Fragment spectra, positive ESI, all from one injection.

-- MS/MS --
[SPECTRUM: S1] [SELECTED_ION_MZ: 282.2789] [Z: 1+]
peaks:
55.0547 (0.09) [C4H7+]
57.0703 (0.13) [C4H9+]
67.0544 (0.09) [C5H7+]
69.0701 (0.12) [C5H9+]
70.0651 (0.03) [C4H8N+]
71.0856 (0.06) [C5H11+]
79.0544 (0.03) [C6H7+]
81.0699 (0.15) [C6H9+]
83.0856 (0.14) [C6H11+]
84.0808 (0.05) [C5H10N+]
85.1012 (0.04) [C6H13+]
86.0599 (0.04) [C4H8NO+]
93.0696 (0.03) [C7H9+]
95.0855 (0.15) [C7H11+]
96.0804 (0.05) [C6H10N+]
97.1010 (0.11) [C7H13+]
100.0756 (0.07) [C5H10NO+]
109.1010 (0.09) [C8H13+]
110.0960 (0.05) [C7H12N+]
132.9157 (0.03)
264.2678 (0.12) [C18H34N+ loss of H2O]
282.2788 (1.00) [precursor]
Interpretation: Composition C18H36NO+; not identified further. May be an in-source fragment. Estimated probability 1.00. It comes off at 520 s.

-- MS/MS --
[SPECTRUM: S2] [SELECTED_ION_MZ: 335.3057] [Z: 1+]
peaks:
57.0702 (0.01)
60.9121 (0.01)
73.9328 (0.01)
74.0554 (0.01)
81.0701 (0.02) [C6H9+]
82.0272 (0.01)
83.0861 (0.01)
95.0855 (0.01) [C7H11+]
121.0760 (0.01)
123.0913 (0.03) [C7H11N2+]
135.0912 (0.02) [C8H11N2+]
139.0865 (0.18) [C7H11N2O+]
149.1073 (0.01)
216.8668 (0.01)
317.2947 (0.35) [C21H37N2+ loss of H2O]
335.3053 (1.00) [precursor]
Interpretation: Tentative composition C21H39N2O+. Estimated probability 0.75. It comes off at 522 s.

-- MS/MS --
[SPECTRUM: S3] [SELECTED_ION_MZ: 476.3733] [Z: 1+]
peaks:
57.0704 (0.02)
81.0699 (0.01) [C6H9+]
91.0541 (0.02) [C7H7+]
95.0853 (0.01) [C7H11+]
107.0491 (0.01)
119.0489 (0.04) [C8H7O+]
136.0756 (1.00) [C8H10NO+]
147.0438 (0.02) [C9H7O2+]
151.0753 (0.08) [C9H11O2+]
193.0857 (0.21) [C11H13O3+]
210.1123 (0.38) [C11H16NO3+]
402.3391 (0.02)
Interpretation: Level 3: related to the [M+H]+ ion of a known compound, CCCCCCCCCCCCCCCCCC(=O)NC(Cc1ccc(O)cc1)C(=O)O, with +C2H4 (+28.0313 Da). 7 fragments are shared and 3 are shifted. Formula C29H49NO4, [M+H]+. Suggests C2H4 more (chain two carbons longer, or two methyls). It comes off at 525 s.

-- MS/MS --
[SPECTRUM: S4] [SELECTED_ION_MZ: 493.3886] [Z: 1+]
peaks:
57.0704 (0.43) [C4H9+]
69.0702 (0.40) [C5H9+]
71.0858 (0.40) [C5H11+]
81.0700 (0.44) [C6H9+]
83.0856 (0.52) [C6H11+]
93.0699 (0.55) [C7H9+]
95.0855 (0.57) [C7H11+]
97.1012 (0.44) [C7H13+]
107.0855 (0.36) [C8H11+]
109.1011 (0.35) [C8H13+]
111.1167 (0.28) [C8H15+]
121.1011 (0.29)
123.1166 (0.24) [C9H15+]
127.0753 (0.24) [C7H11O2+]
135.1167 (0.42) [C10H15+]
143.0701 (0.34) [C7H11O3+]
149.1324 (0.55) [C11H17+]
163.1480 (0.64) [C12H19+]
289.2888 (1.00) [C21H37+]
307.2994 (0.80) [C21H39O+]
317.2836 (0.56) [C22H37O+]
349.3100 (0.42) [C23H41O2+]
Interpretation: Tentative composition C30H53O5+. Estimated probability 0.85. It comes off at 529 s.

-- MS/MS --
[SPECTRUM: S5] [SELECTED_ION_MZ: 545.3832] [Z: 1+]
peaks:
57.0702 (0.11) [C4H9+]
71.0858 (0.08) [C5H11+]
84.8693 (0.06)
89.9922 (0.05)
95.0855 (0.07) [C7H11+]
105.9530 (0.06)
109.1012 (0.09) [C8H13+]
117.0692 (0.06) [C9H9+]
145.1008 (0.12) [C11H13+]
155.0850 (0.08) [C12H11+]
157.1002 (0.08) [C12H13+]
159.1167 (1.00) [C12H15+]
173.1322 (0.26) [C13H17+]
183.1165 (0.12) [C14H15+]
201.1273 (0.89) [C14H17O+]
327.2520 (0.13) [C19H35O4+]
328.7401 (0.05)
494.6892 (0.06)
545.3868 (0.06) [precursor]
Interpretation: Tentative composition C33H53O6+. Estimated probability 0.70. It comes off at 535 s.

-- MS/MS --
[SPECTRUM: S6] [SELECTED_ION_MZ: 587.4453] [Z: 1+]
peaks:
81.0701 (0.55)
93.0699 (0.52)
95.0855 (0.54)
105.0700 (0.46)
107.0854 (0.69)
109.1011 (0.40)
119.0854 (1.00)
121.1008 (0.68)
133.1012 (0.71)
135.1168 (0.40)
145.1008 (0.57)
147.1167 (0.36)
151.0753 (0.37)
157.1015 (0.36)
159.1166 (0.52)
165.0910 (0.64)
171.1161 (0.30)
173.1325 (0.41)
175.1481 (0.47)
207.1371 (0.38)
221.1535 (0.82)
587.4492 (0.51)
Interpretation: Unknown. It comes off at 537 s.

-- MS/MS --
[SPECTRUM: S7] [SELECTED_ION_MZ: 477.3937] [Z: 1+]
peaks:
57.0703 (0.53) [C4H9+]
69.0701 (0.36) [C5H9+]
71.0858 (0.45) [C5H11+]
81.0699 (0.29) [C6H9+]
83.0856 (0.35) [C6H11+]
85.1012 (0.32) [C6H13+]
95.0855 (0.35) [C7H11+]
97.1012 (0.29) [C7H13+]
98.9841 (0.40)
109.1011 (0.23) [C8H13+]
111.1168 (0.20) [C8H15+]
123.0805 (0.18) [C8H11O+]
125.0595 (0.24) [C7H9O2+]
127.0752 (0.61) [C7H11O2+]
139.0751 (1.00) [C8H11O2+]
155.0102 (0.62)
177.0906 (0.20) [C11H13O2+]
183.0415 (0.55)
347.3300 (0.17) [C24H43O+]
417.3730 (0.24) [C28H49O2+ loss of C2H4O2]
445.3670 (0.70) [C29H49O3+ loss of CH4O]
477.3962 (0.24) [precursor]
Interpretation: Composition C30H53O4+; not identified further. Estimated probability 0.98. It comes off at 538 s.

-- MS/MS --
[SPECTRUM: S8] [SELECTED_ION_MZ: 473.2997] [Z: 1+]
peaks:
64.9777 (0.03)
100.0955 (0.02)
112.9923 (0.02)
148.9973 (0.11) [C2H7NaO4P+]
200.9518 (0.02)
205.0237 (0.16) [C5H11NaO5P+]
352.4219 (0.02)
365.3015 (0.09) [C21H42NaO3+]
427.2563 (0.03)
473.2997 (1.00) [precursor]
Interpretation: Ion C23H47NaO6P+, likely [M+Na]+ of C23H47O6P; structure open. Estimated probability 0.96. It comes off at 539 s.

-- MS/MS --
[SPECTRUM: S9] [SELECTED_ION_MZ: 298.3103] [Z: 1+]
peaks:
57.0703 (0.15) [C4H9+]
69.0700 (0.01) [C5H9+]
71.0858 (0.10) [C5H11+]
83.0857 (0.01) [C6H11+]
85.1012 (0.06) [C6H13+]
88.0757 (0.01)
298.3102 (1.00) [precursor]
Interpretation: Composition C19H40NO+; not identified further. Estimated probability 1.00. It comes off at 540 s.

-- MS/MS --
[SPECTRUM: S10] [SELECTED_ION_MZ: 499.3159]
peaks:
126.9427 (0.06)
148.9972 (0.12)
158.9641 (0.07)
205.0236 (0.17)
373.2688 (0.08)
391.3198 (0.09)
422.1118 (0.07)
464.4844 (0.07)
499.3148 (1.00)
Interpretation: Not annotated. It comes off at 544 s.

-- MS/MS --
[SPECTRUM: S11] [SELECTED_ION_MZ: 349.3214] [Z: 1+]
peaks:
58.9122 (0.05)
76.0680 (0.06)
153.1020 (0.14) [C8H13N2O+]
199.2165 (0.07) [C12H27N2+]
331.3109 (0.46) [C22H39N2+ loss of H2O]
337.7636 (0.07)
349.3213 (1.00) [precursor]
Interpretation: Composition C22H41N2O+; not identified further. Estimated probability 0.90. It comes off at 546 s.

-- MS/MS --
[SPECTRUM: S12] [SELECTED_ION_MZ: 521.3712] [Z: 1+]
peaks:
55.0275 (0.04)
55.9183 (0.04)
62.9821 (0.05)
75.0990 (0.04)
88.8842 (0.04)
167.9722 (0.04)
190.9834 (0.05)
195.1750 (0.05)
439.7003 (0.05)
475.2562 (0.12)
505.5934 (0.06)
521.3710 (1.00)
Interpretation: Not annotated. It comes off at 548 s.

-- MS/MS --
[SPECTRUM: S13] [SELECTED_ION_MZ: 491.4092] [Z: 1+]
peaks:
57.0704 (0.33) [C4H9+]
69.0702 (0.13) [C5H9+]
71.0857 (0.23) [C5H11+]
81.0698 (0.10) [C6H9+]
83.0857 (0.14) [C6H11+]
85.1013 (0.17) [C6H13+]
95.0854 (0.12) [C7H11+]
97.1011 (0.12) [C7H13+]
109.0648 (0.12) [C7H9O+]
111.1167 (0.08) [C8H15+]
123.0804 (0.09) [C8H11O+]
125.0594 (0.12) [C7H9O2+]
127.0753 (0.48) [C7H11O2+]
139.0752 (1.00) [C8H11O2+]
151.0749 (0.07) [C9H11O2+]
167.0705 (0.10) [C9H11O3+]
177.0911 (0.14) [C11H13O2+]
319.3003 (0.08) [C22H39O+]
347.3310 (0.20) [C24H43O+]
417.3725 (0.11) [C28H49O2+ loss of C3H6O2]
445.3678 (0.29) [C29H49O3+ loss of C2H6O]
491.4162 (0.18)
Interpretation: Composition C31H55O4+; not identified further. Estimated probability 0.96. It comes off at 551 s.

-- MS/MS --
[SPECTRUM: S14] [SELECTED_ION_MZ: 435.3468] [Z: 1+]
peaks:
57.0704 (0.46) [C4H9+]
69.0701 (0.30) [C5H9+]
71.0858 (0.37) [C5H11+]
81.0700 (0.11) [C6H9+]
83.0855 (0.24) [C6H11+]
85.1013 (0.25) [C6H13+]
95.0855 (0.13) [C7H11+]
97.1012 (0.23) [C7H13+]
109.1009 (0.14) [C8H13+]
111.1171 (0.12) [C8H15+]
125.0598 (0.34) [C7H9O2+]
133.1007 (0.10) [C10H13+]
137.0962 (0.11) [C9H13O+]
153.0546 (1.00) [C8H9O3+]
161.1328 (0.09) [C12H17+]
165.0911 (0.14) [C10H13O2+]
175.1479 (0.11) [C13H19+]
177.1277 (0.12) [C12H17O+]
179.1067 (0.21) [C11H15O2+]
193.1216 (0.11) [C12H17O2+]
207.1381 (0.14) [C13H19O2+]
235.1690 (0.11) [C15H23O2+]
Interpretation: Composition C27H47O4+; not identified further. Estimated probability 0.98. It comes off at 559 s.

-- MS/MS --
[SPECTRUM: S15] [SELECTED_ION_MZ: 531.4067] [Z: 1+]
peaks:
55.0183 (0.02)
55.0546 (0.02)
57.0703 (0.30)
58.9954 (0.01)
69.0702 (0.07)
71.0858 (0.25) [C5H11+]
73.0286 (0.21) [C3H5O2+]
77.0057 (0.05) [C2H5OS+]
83.0856 (0.04) [C6H11+]
85.1012 (0.15) [C6H13+]
97.1012 (0.08) [C7H13+]
99.1167 (0.02) [C7H15+]
105.0004 (1.00) [C3H5O2S+]
111.1167 (0.06) [C8H15+]
113.1327 (0.01) [C8H17+]
123.0110 (0.07) [C3H7O3S+]
159.0104 (0.01) [C6H7O3S+]
177.0211 (0.01) [C6H9O4S+]
273.1887 (0.01) [C15H29O2S+]
291.1995 (0.01) [C15H31O3S+]
345.2097 (0.05) [C18H33O4S+]
Interpretation: C30H58O5S, [M+H]+: CCCCCCCCCCCCOC(=O)CCSCCC(=O)OCCCCCCC(O)CCCCC or an isomer (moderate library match). Chain, branch and double-bond positions are not determined. It comes off at 586 s.

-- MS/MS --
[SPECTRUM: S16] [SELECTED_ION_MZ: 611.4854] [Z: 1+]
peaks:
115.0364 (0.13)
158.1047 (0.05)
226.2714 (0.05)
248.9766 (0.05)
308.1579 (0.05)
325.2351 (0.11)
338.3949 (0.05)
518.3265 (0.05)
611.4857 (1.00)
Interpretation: No confident match or formula. It comes off at 589 s.

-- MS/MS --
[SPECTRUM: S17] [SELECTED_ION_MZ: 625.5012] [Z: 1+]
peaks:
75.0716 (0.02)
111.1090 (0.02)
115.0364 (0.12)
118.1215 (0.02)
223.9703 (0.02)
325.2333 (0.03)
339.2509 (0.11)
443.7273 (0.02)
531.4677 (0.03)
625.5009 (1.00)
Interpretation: Unassigned. It comes off at 601 s.

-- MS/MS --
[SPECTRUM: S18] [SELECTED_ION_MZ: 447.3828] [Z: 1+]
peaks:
57.0704 (0.02)
69.0703 (0.03)
71.0860 (0.04)
95.0855 (0.04) [C7H11+]
97.1010 (0.03)
107.0854 (0.05) [C8H11+]
109.1015 (0.03)
135.0801 (0.28) [C9H11O+]
139.0751 (0.03)
153.0910 (0.03)
163.0748 (0.16) [C10H11O2+]
163.1125 (0.03)
165.0909 (1.00) [C10H13O2+]
181.0859 (0.07) [C10H13O3+]
205.1224 (0.04) [C13H17O2+]
429.3734 (0.19) [C29H49O2+ loss of H2O]
447.3821 (0.11) [precursor]
Interpretation: Composition C29H51O3+; not identified further. Class: Prenol lipids. Estimated probability 1.00. It comes off at 606 s.

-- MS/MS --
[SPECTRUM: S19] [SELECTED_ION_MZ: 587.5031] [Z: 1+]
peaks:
67.0546 (0.63) [C5H7+]
69.0701 (0.15) [C5H9+]
79.0544 (0.15) [C6H7+]
81.0699 (0.95) [C6H9+]
83.0856 (0.16) [C6H11+]
93.0698 (0.20) [C7H9+]
95.0854 (1.00) [C7H11+]
107.0853 (0.14) [C8H11+]
109.1010 (0.29) [C8H13+]
121.1010 (0.19)
123.1166 (0.25) [C9H15+]
135.1169 (0.14) [C10H15+]
137.1323 (0.12) [C10H17+]
149.0956 (0.09) [C10H13O+]
149.1324 (0.13) [C11H17+]
151.1479 (0.10) [C11H19+]
161.1322 (0.16) [C12H17+]
163.1477 (0.13) [C12H19+]
173.1325 (0.13) [C13H17+]
261.2226 (0.09)
263.2370 (0.08) [C18H31O+]
307.2618 (0.12)
Interpretation: Composition C38H67O4+; not identified further. Class: Glycerolipids. Estimated probability 0.97. It comes off at 607 s.

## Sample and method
Source given for the study: environmental samples
Instrument: Q Exactive
Sample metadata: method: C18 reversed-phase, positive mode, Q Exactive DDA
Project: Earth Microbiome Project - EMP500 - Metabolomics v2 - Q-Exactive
